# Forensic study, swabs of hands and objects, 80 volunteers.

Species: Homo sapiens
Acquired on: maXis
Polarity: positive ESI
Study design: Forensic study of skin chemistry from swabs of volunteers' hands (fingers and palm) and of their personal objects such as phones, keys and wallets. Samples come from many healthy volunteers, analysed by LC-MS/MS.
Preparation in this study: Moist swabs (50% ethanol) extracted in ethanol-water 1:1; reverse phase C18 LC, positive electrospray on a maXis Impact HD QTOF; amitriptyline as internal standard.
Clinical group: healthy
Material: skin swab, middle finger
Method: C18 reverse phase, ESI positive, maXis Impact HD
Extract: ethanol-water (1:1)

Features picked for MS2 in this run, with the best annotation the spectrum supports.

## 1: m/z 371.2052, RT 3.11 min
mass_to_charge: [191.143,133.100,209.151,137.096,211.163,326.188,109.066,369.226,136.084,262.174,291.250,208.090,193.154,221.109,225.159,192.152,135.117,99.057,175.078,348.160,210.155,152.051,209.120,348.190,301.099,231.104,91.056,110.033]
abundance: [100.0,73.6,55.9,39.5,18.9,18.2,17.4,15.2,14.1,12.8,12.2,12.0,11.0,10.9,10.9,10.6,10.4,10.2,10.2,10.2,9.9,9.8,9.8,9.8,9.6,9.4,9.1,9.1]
assignment: ["C13H19O+","C10H13+","C13H21O2+","C9H13O+",null,null,null,null,null,null,null,null,null,null,null,null,"C10H15+",null,null,null,null,null,null,null,null,null,null,null]
Best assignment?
The ion is C19H31O7+. (p = 0.92)

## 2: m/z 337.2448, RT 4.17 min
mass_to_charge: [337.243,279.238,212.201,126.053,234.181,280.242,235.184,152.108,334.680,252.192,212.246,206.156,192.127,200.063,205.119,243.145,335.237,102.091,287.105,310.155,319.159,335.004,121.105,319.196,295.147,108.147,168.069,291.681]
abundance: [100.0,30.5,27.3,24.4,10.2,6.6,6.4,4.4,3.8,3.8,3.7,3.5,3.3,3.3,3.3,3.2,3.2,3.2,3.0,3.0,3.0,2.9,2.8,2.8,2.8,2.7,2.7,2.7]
assignment: ["C17H34N2NaO3+ (precursor)","C15H32N2NaO+","C13H26NO+","C4H9NNaO2+","C13H25NNaO+",null,null,"C9H14NO+",null,"C13H27NNaO2+",null,null,null,null,"C11H18NaO2+",null,null,"C5H12NO+",null,null,null,null,null,null,null,null,null,null]
What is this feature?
The ion is C17H34N2NaO3+. This ion alone may not settle the call. (p = 0.92)

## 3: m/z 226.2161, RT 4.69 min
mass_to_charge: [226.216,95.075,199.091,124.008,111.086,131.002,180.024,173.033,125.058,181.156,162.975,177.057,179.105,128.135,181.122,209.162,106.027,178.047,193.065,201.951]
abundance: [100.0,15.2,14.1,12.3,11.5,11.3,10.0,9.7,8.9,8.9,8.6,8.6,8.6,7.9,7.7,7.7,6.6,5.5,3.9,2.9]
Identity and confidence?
Not annotated.

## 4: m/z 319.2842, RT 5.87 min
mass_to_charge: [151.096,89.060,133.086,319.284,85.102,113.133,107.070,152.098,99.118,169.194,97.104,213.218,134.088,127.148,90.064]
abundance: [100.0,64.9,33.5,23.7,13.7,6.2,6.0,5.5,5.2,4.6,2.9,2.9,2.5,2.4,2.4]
assignment: ["C6H15O4+",null,null,"C18H39O4+ (precursor)","C6H13+","C8H17+","C4H11O3+",null,null,"C12H25+",null,null,null,null,null]
What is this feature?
The ion is C18H39O4+. Likely class: Organooxygen compounds. (p = 0.99)

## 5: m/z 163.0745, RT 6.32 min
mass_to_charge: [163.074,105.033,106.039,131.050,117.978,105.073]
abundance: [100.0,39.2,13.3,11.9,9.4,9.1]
assignment: ["C10H11O2+ (precursor)","C7H5O+",null,"C9H7O+",null,null]
Best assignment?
Ion C10H11O2+, likely [M+H]+ of C10H10O2; structure open. (p = 0.93).
Structure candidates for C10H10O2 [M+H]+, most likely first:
- Benzoylacetone, CC(=O)CC(=O)c1ccccc1: 30%
- 1-hexa-1,3,5-triynoxybutan-2-ol, C#CC#CC#COCC(O)CC: 12%
- Allyl benzoate, C=CCOC(=O)c1ccccc1: 8%
- not listed: 50%

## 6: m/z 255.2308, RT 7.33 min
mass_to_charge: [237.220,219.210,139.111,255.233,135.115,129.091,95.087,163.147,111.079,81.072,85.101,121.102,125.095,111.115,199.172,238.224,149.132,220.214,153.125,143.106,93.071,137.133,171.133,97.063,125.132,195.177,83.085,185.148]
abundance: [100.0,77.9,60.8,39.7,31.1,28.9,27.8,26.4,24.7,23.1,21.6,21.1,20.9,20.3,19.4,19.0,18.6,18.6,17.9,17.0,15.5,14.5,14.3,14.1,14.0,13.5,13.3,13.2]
assignment: ["C16H29O+","C16H27+","C9H15O+","C16H31O2+ (precursor)","C10H15+","C7H13O2+",null,null,"C7H11O+",null,"C6H13+",null,"C8H13O+",null,null,null,null,null,null,"C8H15O2+","C7H9+","C10H17+",null,"C6H9O+","C9H17+",null,"C6H11+",null]
What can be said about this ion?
The ion is C16H31O2+. (p = 1.00)

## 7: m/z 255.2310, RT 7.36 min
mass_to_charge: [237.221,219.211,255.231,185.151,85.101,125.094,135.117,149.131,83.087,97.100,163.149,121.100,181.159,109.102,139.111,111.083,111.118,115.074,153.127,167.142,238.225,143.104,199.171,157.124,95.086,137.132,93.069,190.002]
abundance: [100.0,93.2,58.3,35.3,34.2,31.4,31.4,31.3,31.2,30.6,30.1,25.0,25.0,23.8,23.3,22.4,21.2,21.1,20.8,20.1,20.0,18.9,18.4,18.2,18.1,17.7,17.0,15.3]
assignment: ["C16H29O+","C16H27+","C16H31O2+ (precursor)",null,"C6H13+",null,"C10H15+",null,null,"C7H13+",null,"C9H13+","C12H21O+","C8H13+","C9H15O+",null,null,"C6H11O2+","C10H17O+","C11H19O+",null,null,null,null,"C7H11+","C10H17+","C7H9+",null]
Best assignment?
The ion is C16H31O2+. (p = 1.00)

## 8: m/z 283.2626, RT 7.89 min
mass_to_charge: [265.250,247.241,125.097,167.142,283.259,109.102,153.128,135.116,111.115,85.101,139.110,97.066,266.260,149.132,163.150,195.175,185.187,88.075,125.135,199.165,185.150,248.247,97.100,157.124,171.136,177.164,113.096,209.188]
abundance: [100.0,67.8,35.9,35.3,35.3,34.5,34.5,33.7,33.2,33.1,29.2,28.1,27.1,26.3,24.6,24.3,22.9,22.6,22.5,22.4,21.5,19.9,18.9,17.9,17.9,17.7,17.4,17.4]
assignment: ["C18H33O+","C18H31+",null,"C11H19O+","C18H35O2+ (precursor)","C8H13+","C10H17O+","C10H15+",null,"C6H13+","C9H15O+",null,null,"C11H17+",null,"C13H23O+",null,null,null,null,null,null,"C7H13+",null,"C10H19O2+",null,"C7H13O+",null]
What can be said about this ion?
The ion is C18H35O2+. (p = 1.00)
